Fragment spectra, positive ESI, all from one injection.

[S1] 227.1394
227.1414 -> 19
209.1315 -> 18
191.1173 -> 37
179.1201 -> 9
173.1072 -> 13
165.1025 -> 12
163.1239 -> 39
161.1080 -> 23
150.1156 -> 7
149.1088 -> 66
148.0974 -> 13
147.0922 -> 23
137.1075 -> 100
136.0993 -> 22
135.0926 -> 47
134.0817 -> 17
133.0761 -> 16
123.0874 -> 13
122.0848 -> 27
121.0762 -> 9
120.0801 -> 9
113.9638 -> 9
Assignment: Likely formula C11H18N2O3 ([M+H]+, ion C11H19N2O3+). Observed at 108 s.
Assigned peaks: m/z 227.1414 C11H19N2O3+ precursor; m/z 191.1173 C11H15N2O+; m/z 173.1072 C11H13N2+; m/z 165.1025 C9H13N2O+; m/z 163.1239 C10H15N2+; m/z 161.1080 C10H13N2+; m/z 148.0974 C6H14NO3+; m/z 147.0922 C9H11N2+; m/z 137.1075 C8H13N2+; m/z 136.0993 C8H12N2+•; m/z 135.0926 C8H11N2+; m/z 134.0817 C5H12NO3+; m/z 133.0761 C8H9N2+; m/z 122.0848 C7H10N2+•; m/z 121.0762 C7H9N2+; m/z 120.0801 C8H10N+

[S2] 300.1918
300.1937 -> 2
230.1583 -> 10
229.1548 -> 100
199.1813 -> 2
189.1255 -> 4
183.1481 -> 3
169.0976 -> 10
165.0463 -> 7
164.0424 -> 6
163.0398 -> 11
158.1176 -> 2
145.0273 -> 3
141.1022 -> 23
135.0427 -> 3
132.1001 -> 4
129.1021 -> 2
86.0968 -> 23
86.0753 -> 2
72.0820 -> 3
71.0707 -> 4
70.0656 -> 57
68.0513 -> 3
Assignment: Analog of diprotin A (CCC(C)C(N)C(=O)N1CCCC1C(=O)NC(C(=O)O)C(C)CC); mass difference -42.0470, -C3H6. Formula C14H25N3O4, [M+H]+. The formula is firmer than the structure. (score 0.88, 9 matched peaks). Observed at 111 s.
Assigned peaks: m/z 300.1937 C14H26N3O4+ precursor; m/z 229.1548 C11H21N2O3+; m/z 169.0976 C8H13N2O2+; m/z 141.1022 C7H13N2O+; m/z 129.1021 C6H13N2O+; m/z 86.0968 C5H12N+; m/z 70.0656 C4H8N+

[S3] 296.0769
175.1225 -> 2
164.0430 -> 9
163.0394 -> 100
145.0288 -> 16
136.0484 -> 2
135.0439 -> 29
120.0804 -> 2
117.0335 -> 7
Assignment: Composition C13H14NO7+; not identified further. Class: Carboxylic acids and derivatives. Observed at 111 s.
Assigned peaks: m/z 163.0394 C9H7O3+; m/z 145.0288 C9H5O2+; m/z 135.0439 C8H7O2+; m/z 117.0335 C8H5O+

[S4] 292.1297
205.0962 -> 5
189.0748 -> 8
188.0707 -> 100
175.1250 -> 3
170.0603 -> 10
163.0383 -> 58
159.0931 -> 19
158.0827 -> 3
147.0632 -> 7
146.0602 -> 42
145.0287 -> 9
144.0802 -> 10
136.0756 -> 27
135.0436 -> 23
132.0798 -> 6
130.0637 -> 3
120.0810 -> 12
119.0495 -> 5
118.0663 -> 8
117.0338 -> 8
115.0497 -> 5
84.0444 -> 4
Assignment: Likely formula C14H17N3O4 ([M+H]+, ion C14H18N3O4+). Observed at 113 s.
Possible structures for C14H17N3O4 [M+H]+ (probability): 0.18 NC(CO)C(=O)NC(Cc1c[nH]c2ccccc12)C(=O)O; 0.82 something else
Assigned peaks: m/z 188.0707 C11H10NO2+; m/z 170.0603 C11H8NO+; m/z 163.0383 C9H7O3+; m/z 146.0602 C9H8NO+; m/z 145.0287 C9H5O2+; m/z 144.0802 C10H10N+; m/z 136.0756 C8H10NO+; m/z 135.0436 C8H7O2+; m/z 120.0810 C8H10N+; m/z 119.0495 C8H7O+; m/z 117.0338 C8H5O+; m/z 115.0497 C4H7N2O2+

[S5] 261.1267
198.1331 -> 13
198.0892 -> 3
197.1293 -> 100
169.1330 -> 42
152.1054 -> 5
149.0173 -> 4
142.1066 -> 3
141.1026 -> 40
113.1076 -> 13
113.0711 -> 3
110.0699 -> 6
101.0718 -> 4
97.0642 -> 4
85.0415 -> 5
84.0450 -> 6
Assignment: Likely formula C11H20N2O3S ([M+H]+, ion C11H21N2O3S+). Observed at 115 s.
Assigned peaks: m/z 197.1293 C10H17N2O2+; m/z 169.1330 C9H17N2O+; m/z 141.1026 C7H13N2O+; m/z 113.1076 C6H13N2+; m/z 101.0718 C4H9N2O+; m/z 97.0642 C6H9O+; m/z 84.0450 C4H6NO+

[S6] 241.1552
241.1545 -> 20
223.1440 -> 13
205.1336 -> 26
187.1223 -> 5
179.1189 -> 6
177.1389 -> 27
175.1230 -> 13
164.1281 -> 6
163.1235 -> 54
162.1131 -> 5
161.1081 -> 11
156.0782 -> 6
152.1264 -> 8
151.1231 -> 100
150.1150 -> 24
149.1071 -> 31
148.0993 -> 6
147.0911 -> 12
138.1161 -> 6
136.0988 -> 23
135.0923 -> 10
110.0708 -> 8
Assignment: Likely formula C12H20N2O3 ([M+H]+, ion C12H21N2O3+). Class: Diazines. Observed at 122 s.
Assigned peaks: m/z 241.1545 C12H21N2O3+ precursor; m/z 223.1440 C12H19N2O2+; m/z 205.1336 C12H17N2O+; m/z 187.1223 C12H15N2+; m/z 179.1189 C10H15N2O+; m/z 177.1389 C11H17N2+; m/z 175.1230 C11H15N2+; m/z 163.1235 C10H15N2+; m/z 161.1081 C10H13N2+; m/z 151.1231 C9H15N2+; m/z 150.1150 C9H14N2+•; m/z 149.1071 C9H13N2+; m/z 147.0911 C9H11N2+; m/z 136.0988 C8H12N2+•; m/z 135.0923 C8H11N2+

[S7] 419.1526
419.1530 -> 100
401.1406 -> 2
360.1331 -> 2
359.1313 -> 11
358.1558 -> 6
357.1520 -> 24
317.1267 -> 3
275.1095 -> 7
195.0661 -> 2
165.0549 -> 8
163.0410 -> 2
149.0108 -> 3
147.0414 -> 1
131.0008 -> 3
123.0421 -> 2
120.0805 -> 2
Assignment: Likely formula C16H28O11 ([M+Na]+, ion C16H28NaO11+). Observed at 127 s.
Possible structures for C16H28O11 [M+Na]+ (probability): 0.10 CC(O)C(C)OC1OC(COC(=O)CC(C)(O)CC(=O)O)C(O)C(O)C1O (in silico); 0.90 something else
Assigned peaks: m/z 419.1530 C16H28NaO11+ precursor; m/z 359.1313 C14H24NaO9+; m/z 357.1520 C15H26NaO8+; m/z 275.1095 C10H20NaO7+; m/z 195.0661 C10H11O4+; m/z 165.0549 C9H9O3+; m/z 147.0414 C7H8NaO2+; m/z 123.0421 C5H8NaO2+

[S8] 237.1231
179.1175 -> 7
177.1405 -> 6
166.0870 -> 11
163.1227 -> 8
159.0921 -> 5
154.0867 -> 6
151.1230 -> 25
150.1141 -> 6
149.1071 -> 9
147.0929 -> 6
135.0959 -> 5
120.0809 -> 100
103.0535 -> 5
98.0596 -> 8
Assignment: Likely formula C12H16N2O3 ([M+H]+, ion C12H17N2O3+). Observed at 127 s.
Possible structures for C12H16N2O3 [M+H]+ (probability): 0.14 2-(ethylcarbamoylamino)-3-phenylpropanoic acid, CCNC(=O)NC(Cc1ccccc1)C(=O)O; 0.11 Ala-phe, CC(N)C(=O)NC(Cc1ccccc1)C(=O)O; 0.05 beta-Ala-Phe, NCCC(=O)NC(Cc1ccccc1)C(=O)O; 0.70 something else
Assigned peaks: m/z 179.1175 C10H15N2O+; m/z 166.0870 C9H12NO2+; m/z 163.1227 C10H15N2+; m/z 159.0921 C10H11N2+; m/z 154.0867 C8H12NO2+; m/z 151.1230 C9H15N2+; m/z 149.1071 C9H13N2+; m/z 120.0809 C8H10N+; m/z 103.0535 C8H7+; m/z 98.0596 C5H8NO+

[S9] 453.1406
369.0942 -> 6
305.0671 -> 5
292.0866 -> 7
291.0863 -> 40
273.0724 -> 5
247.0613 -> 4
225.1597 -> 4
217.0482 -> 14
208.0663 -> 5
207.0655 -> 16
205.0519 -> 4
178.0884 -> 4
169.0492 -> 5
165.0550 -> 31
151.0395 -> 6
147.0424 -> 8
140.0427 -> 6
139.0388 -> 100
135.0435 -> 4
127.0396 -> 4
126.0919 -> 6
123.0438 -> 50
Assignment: Likely formula C21H24O11 ([M+H]+, ion C21H25O11+). Class: Flavonoids. Observed at 133 s.
Possible structures for C21H24O11 [M+H]+ (probability): 0.50 Catechin 7-O-glucopyranoside, OCC1OC(Oc2cc(O)c3c(c2)OC(c2ccc(O)c(O)c2)C(O)C3)C(O)C(O)C1O; 0.17 Catechin-5-O-glucoside, OCC1OC(Oc2cc(O)cc3c2CC(O)C(c2ccc(O)c(O)c2)O3)C(O)C(O)C1O; 0.07 Catechin 4'-O-glucopyranoside, OCC1OC(Oc2ccc(C3Oc4cc(O)cc(O)c4CC3O)cc2O)C(O)C(O)C1O; 0.05 Catechin 3'-glucoside, OCC1OC(Oc2cc(C3Oc4cc(O)cc(O)c4CC3O)ccc2O)C(O)C(O)C1O; 0.21 something else
Assigned peaks: m/z 291.0863 C15H15O6+; m/z 247.0613 C13H11O5+; m/z 207.0655 C11H11O4+; m/z 169.0492 C8H9O4+; m/z 165.0550 C9H9O3+; m/z 151.0395 C8H7O3+; m/z 139.0388 C7H7O3+; m/z 123.0438 C7H7O2+

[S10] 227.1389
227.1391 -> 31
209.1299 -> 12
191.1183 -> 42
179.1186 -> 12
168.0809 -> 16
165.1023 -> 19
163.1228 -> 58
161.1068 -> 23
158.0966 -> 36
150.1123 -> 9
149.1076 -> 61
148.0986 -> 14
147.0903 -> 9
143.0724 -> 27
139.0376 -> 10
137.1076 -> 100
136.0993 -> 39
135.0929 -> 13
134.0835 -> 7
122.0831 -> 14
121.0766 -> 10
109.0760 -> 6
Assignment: Likely formula C11H18N2O3 ([M+H]+, ion C11H19N2O3+). Class: Diazines. Observed at 134 s.
Assigned peaks: m/z 227.1391 C11H19N2O3+ precursor; m/z 191.1183 C11H15N2O+; m/z 179.1186 C10H15N2O+; m/z 165.1023 C9H13N2O+; m/z 163.1228 C10H15N2+; m/z 161.1068 C10H13N2+; m/z 149.1076 C9H13N2+; m/z 143.0724 C10H9N+•; m/z 137.1076 C8H13N2+; m/z 136.0993 C8H12N2+•; m/z 122.0831 C7H10N2+•; m/z 121.0766 C7H9N2+; m/z 109.0760 C6H9N2+

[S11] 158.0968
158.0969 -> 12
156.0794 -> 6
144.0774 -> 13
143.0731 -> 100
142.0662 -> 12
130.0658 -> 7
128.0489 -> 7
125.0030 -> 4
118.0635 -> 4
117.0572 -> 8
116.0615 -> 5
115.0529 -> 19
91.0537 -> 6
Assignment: Composition C11H12N+; not identified further. May be an in-source fragment. Observed at 136 s.
Assigned peaks: m/z 158.0969 C11H12N+ precursor; m/z 143.0731 C10H9N+•; m/z 142.0662 C10H8N+; m/z 130.0658 C9H8N+; m/z 128.0489 C9H6N+; m/z 91.0537 C7H7+

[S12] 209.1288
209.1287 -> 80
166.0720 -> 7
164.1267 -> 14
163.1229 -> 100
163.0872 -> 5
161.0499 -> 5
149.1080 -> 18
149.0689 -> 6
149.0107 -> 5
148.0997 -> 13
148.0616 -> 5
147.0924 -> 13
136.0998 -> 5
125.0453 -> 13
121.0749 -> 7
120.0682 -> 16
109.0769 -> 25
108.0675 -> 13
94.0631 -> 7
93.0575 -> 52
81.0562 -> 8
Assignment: Composition C11H17N2O2+; not identified further. Observed at 137 s.
Assigned peaks: m/z 209.1287 C11H17N2O2+ precursor; m/z 163.1229 C10H15N2+; m/z 163.0872 C9H11N2O+; m/z 149.1080 C9H13N2+; m/z 148.0997 C9H12N2+•; m/z 147.0924 C9H11N2+; m/z 120.0682 C7H8N2+•; m/z 109.0769 C6H9N2+; m/z 108.0675 C6H8N2+•; m/z 93.0575 C6H7N+•

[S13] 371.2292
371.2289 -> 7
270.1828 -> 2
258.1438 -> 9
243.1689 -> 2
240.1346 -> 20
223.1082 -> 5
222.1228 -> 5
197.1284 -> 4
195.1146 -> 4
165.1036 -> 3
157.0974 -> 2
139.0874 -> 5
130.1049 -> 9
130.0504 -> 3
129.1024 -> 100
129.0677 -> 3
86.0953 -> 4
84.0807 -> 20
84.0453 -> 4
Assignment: Composition C17H31N4O5+; not identified further. Observed at 140 s.
Possible structures (probability): 0.06 Glu-Lys-Leu, CC(C)CC(NC(=O)C(CCCCN)NC(=O)C(N)CCC(=O)O)C(=O)O as [M+H-H2O]+; 0.04 CC(C)CC(NC(=O)C(CCCCN)NC(=O)C1CCC(=O)N1)C(=O)O as [M+H]+ (in silico); 0.04 Glu-Lys-Ile, CCC(C)C(NC(=O)C(CCCCN)NC(=O)C(N)CCC(=O)O)C(=O)O as [M+H-H2O]+; 0.86 something else
Assigned peaks: m/z 371.2289 C17H31N4O5+ precursor; m/z 240.1346 C11H18N3O3+; m/z 223.1082 C11H15N2O3+; m/z 139.0874 C7H11N2O+; m/z 129.1024 C6H13N2O+; m/z 84.0807 C5H10N+

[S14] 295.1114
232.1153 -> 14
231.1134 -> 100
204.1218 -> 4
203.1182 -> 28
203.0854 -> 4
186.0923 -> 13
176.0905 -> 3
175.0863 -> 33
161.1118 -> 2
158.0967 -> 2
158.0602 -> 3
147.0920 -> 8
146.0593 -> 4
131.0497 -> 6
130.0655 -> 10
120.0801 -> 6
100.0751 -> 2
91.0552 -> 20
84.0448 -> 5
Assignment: Likely formula C14H18N2O3S ([M+H]+, ion C14H19N2O3S+). Class: Carboxylic acids and derivatives. Observed at 142 s.
Assigned peaks: m/z 231.1134 C13H15N2O2+; m/z 203.1182 C12H15N2O+; m/z 203.0854 C8H15N2O2S+; m/z 186.0923 C12H12NO+; m/z 175.0863 C10H11N2O+; m/z 147.0920 C9H11N2+; m/z 146.0593 C9H8NO+; m/z 131.0497 C9H7O+; m/z 130.0655 C9H8N+; m/z 120.0801 C8H10N+; m/z 91.0552 C7H7+; m/z 84.0448 C4H6NO+

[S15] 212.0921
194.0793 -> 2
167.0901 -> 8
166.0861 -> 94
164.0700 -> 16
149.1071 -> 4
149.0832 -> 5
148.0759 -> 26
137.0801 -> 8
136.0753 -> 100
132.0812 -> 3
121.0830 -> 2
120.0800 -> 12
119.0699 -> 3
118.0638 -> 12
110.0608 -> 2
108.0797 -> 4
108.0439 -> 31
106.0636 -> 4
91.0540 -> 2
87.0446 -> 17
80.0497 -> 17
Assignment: Likely formula C10H13NO4 ([M+H]+, ion C10H14NO4+). Observed at 167 s.
Possible structures for C10H13NO4 [M+H]+ (probability): 0.33 4-[2-formyl-5-(hydroxymethyl)pyrrol-1-yl]butanoic acid, O=Cc1ccc(CO)n1CCCC(=O)O; 0.04 2-[2-formyl-5-(hydroxymethyl)pyrrol-1-yl]butanoic acid, CCC(C(=O)O)n1c(C=O)ccc1CO; 0.63 something else
Assigned peaks: m/z 166.0861 C9H12NO2+; m/z 164.0700 C9H10NO2+; m/z 148.0759 C9H10NO+; m/z 136.0753 C8H10NO+; m/z 120.0800 C8H10N+; m/z 108.0439 C6H6NO+; m/z 87.0446 C4H7O2+; m/z 80.0497 C5H6N+

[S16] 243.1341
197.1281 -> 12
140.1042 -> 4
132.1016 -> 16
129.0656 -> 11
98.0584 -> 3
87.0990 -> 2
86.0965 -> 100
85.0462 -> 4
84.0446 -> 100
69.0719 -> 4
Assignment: Composition C11H19N2O4+; not identified further. Observed at 169 s.
Assigned peaks: m/z 197.1281 C10H17N2O2+; m/z 132.1016 C6H14NO2+; m/z 129.0656 C5H9N2O2+; m/z 86.0965 C5H12N+; m/z 84.0446 C4H6NO+

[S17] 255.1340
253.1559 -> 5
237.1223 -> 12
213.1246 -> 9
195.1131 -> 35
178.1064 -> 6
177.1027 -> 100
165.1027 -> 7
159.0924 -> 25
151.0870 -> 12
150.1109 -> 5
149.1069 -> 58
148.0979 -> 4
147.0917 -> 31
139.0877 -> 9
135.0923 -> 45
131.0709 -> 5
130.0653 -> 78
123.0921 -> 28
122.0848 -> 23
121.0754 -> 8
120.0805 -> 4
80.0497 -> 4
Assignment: Likely formula C12H18N2O4 ([M+H]+, ion C12H19N2O4+). Observed at 171 s.
Assigned peaks: m/z 213.1246 C10H17N2O3+; m/z 195.1131 C10H15N2O2+; m/z 177.1027 C10H13N2O+; m/z 165.1027 C9H13N2O+; m/z 159.0924 C10H11N2+; m/z 151.0870 C8H11N2O+; m/z 149.1069 C9H13N2+; m/z 147.0917 C9H11N2+; m/z 139.0877 C7H11N2O+; m/z 135.0923 C8H11N2+; m/z 130.0653 C9H8N+; m/z 123.0921 C7H11N2+; m/z 122.0848 C7H10N2+•; m/z 121.0754 C7H9N2+; m/z 120.0805 C8H10N+

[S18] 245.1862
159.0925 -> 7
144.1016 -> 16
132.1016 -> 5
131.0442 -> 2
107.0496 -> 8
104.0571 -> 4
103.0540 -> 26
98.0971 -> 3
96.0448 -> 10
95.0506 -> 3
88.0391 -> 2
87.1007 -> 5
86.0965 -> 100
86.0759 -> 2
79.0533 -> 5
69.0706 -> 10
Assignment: Likely formula C12H24N2O3 ([M+H]+, ion C12H25N2O3+). Class: Carboxylic acids and derivatives. Observed at 172 s.
Assigned peaks: m/z 144.1016 C7H14NO2+; m/z 132.1016 C6H14NO2+; m/z 107.0496 C7H7O+; m/z 103.0540 C8H7+; m/z 96.0448 C5H6NO+; m/z 86.0965 C5H12N+; m/z 79.0533 C6H7+; m/z 69.0706 C5H9+

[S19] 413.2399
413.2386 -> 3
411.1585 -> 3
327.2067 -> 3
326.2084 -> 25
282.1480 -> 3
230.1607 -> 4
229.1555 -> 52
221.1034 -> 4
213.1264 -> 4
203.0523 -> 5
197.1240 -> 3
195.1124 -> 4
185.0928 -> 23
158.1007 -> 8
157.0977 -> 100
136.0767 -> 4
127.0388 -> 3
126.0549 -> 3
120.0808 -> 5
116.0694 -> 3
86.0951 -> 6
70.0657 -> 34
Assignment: Likely formula C19H32N4O6 ([M+H]+, ion C19H33N4O6+). Class: Polypeptides. Observed at 173 s.
Possible structures for C19H32N4O6 [M+H]+ (probability): 0.07 CCC(C)C(NC(=O)C1CCCN1C(=O)C1CCCN1C(=O)C(N)CO)C(=O)O (in silico); 0.06 CC(C)CC(NC(=O)C1CCCN1C(=O)C1CCCN1C(=O)C(N)CO)C(=O)O (in silico); 0.87 something else
Assigned peaks: m/z 413.2386 C19H33N4O6+ precursor; m/z 326.2084 C16H28N3O4+; m/z 229.1555 C11H21N2O3+; m/z 195.1124 C10H15N2O2+; m/z 185.0928 C8H13N2O3+; m/z 157.0977 C7H13N2O2+; m/z 136.0767 C8H10NO+; m/z 120.0808 C8H10N+; m/z 70.0657 C4H8N+

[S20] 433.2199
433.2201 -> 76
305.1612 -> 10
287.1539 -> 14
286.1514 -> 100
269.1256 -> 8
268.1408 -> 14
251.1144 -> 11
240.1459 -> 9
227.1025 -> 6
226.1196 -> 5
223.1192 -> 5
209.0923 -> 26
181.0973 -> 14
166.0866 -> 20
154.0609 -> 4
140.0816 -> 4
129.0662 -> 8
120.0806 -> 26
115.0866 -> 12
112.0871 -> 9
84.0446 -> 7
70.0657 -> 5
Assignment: Likely formula C20H28N6O5 ([M+H]+, ion C20H29N6O5+). Observed at 174 s.
Possible structures (probability): 0.14 N=C(N)NCCCC(NC(=O)C1CCC(=O)N1)C(=O)NC(Cc1ccccc1)C(=O)O as [M+H]+ (in silico); 0.04 Glu-Arg-Phe, NC(N)=NCCCC(NC(=O)C(N)CCC(=O)O)C(=O)NC(Cc1ccccc1)C(=O)O as [M+H-H2O]+; 0.82 something else
Assigned peaks: m/z 433.2201 C20H29N6O5+ precursor; m/z 305.1612 C15H21N4O3+; m/z 286.1514 C11H20N5O4+; m/z 268.1408 C11H18N5O3+; m/z 251.1144 C11H15N4O3+; m/z 240.1459 C10H18N5O2+; m/z 227.1025 C10H15N2O4+; m/z 226.1196 C10H16N3O3+; m/z 223.1192 C10H15N4O2+; m/z 209.0923 C10H13N2O3+; m/z 181.0973 C9H13N2O2+; m/z 166.0866 C9H12NO2+; m/z 154.0609 C6H8N3O2+; m/z 140.0816 C6H10N3O+; m/z 129.0662 C5H9N2O2+; m/z 120.0806 C8H10N+; m/z 115.0866 C5H11N2O+; m/z 112.0871 C5H10N3+; m/z 84.0446 C4H6NO+; m/z 70.0657 C4H8N+

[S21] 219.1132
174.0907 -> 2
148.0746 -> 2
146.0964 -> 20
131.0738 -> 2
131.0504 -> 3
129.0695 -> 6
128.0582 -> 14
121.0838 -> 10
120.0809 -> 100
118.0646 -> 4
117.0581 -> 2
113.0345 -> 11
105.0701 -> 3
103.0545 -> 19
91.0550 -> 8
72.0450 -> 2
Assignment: Likely formula C12H14N2O2 ([M+H]+, ion C12H15N2O2+). Class: Carboxylic acids and derivatives. Observed at 175 s.
Possible structures for C12H14N2O2 [M+H]+ (probability): 0.45 Cyclo(L-Phe-Ala), CC1NC(=O)C(Cc2ccccc2)NC1=O; 0.55 something else
Assigned peaks: m/z 146.0964 C10H12N+; m/z 129.0695 C10H9+; m/z 120.0809 C8H10N+; m/z 113.0345 C4H5N2O2+; m/z 103.0545 C8H7+; m/z 91.0550 C7H7+

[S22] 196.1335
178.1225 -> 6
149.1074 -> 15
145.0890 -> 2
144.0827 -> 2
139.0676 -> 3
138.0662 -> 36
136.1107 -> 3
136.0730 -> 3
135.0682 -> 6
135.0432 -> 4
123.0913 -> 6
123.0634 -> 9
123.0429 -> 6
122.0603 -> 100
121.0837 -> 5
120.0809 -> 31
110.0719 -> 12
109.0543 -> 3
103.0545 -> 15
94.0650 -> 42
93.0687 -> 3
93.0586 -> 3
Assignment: Composition C11H18NO2+; not identified further. Observed at 184 s.
Assigned peaks: m/z 178.1225 C11H16NO+; m/z 122.0603 C7H8NO+; m/z 120.0809 C8H10N+; m/z 103.0545 C8H7+; m/z 94.0650 C6H8N+

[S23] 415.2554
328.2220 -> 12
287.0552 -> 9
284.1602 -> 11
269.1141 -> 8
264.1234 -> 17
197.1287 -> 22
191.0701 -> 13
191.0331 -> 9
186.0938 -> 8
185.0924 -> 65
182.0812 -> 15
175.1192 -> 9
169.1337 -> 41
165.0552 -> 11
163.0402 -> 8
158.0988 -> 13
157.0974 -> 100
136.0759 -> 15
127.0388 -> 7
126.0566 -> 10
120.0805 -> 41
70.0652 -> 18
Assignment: Likely formula C19H34N4O6 ([M+H]+, ion C19H35N4O6+). Class: Polypeptides. Observed at 185 s.
Possible structures for C19H34N4O6 [M+H]+ (probability): 0.09 CC(C)CC(NC(=O)C(NC(=O)C1CCCN1C(=O)C(N)CO)C(C)C)C(=O)O (in silico); 0.04 CCC(C)C(NC(=O)C(NC(=O)C1CCCN1C(=O)C(N)CO)C(C)C)C(=O)O (in silico); 0.87 something else
Assigned peaks: m/z 284.1602 C13H22N3O4+; m/z 269.1141 C12H17N2O5+; m/z 197.1287 C10H17N2O2+; m/z 191.0701 C11H11O3+; m/z 185.0924 C8H13N2O3+; m/z 182.0812 C9H12NO3+; m/z 175.1192 C6H15N4O2+; m/z 169.1337 C9H17N2O+; m/z 165.0552 C9H9O3+; m/z 157.0974 C7H13N2O2+; m/z 136.0759 C8H10NO+; m/z 127.0388 C6H7O3+; m/z 120.0805 C8H10N+; m/z 70.0652 C4H8N+

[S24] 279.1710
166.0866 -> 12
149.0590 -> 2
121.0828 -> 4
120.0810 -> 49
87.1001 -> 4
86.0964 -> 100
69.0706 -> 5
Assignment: C15H22N2O3, seen as [M+H]+. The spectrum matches H-Leu-Phe-OH, c1ccccc1CC(NC(=O)C(N)CC(C)C)C(=O)O (MSI level 2). Stereochemistry is not determined. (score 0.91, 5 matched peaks). Observed at 187 s.
Assigned peaks: m/z 166.0866 C9H12NO2+; m/z 120.0810 C8H10N+; m/z 86.0964 C5H12N+; m/z 69.0706 C5H9+

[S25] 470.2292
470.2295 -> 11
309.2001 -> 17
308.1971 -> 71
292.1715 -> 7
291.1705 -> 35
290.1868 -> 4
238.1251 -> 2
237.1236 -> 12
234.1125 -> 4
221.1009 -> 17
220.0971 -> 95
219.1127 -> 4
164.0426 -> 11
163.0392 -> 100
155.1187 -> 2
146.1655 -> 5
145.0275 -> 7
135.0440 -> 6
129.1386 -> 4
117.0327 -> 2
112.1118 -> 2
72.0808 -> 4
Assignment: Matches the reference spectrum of Di-caffeoyl-spermidine. Formula C25H31N3O6, ion [M+H]+, structure O=C(C=Cc1ccc(O)c(O)c1)NCCCCNCCCNC(=O)C=Cc1ccc(O)c(O)c1. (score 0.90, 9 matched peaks). Observed at 189 s.
Assigned peaks: m/z 470.2295 C25H32N3O6+ precursor; m/z 308.1971 C16H26N3O3+; m/z 291.1705 C16H23N2O3+; m/z 234.1125 C13H16NO3+; m/z 220.0971 C12H14NO3+; m/z 163.0392 C9H7O3+ caffeoyl acylium; m/z 146.1655 C7H20N3+; m/z 129.1386 C7H17N2+

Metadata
Source given for the study: food metagenome
Acquired on: maXis
Preparation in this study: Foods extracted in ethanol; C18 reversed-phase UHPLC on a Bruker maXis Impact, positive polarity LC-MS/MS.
Sample: material: food; method: C18 RP-UHPLC, positive mode, maXis Impact; extract: ethanol; dose: 1x dilution
Study: FOOD Project - Plate 1
Tags: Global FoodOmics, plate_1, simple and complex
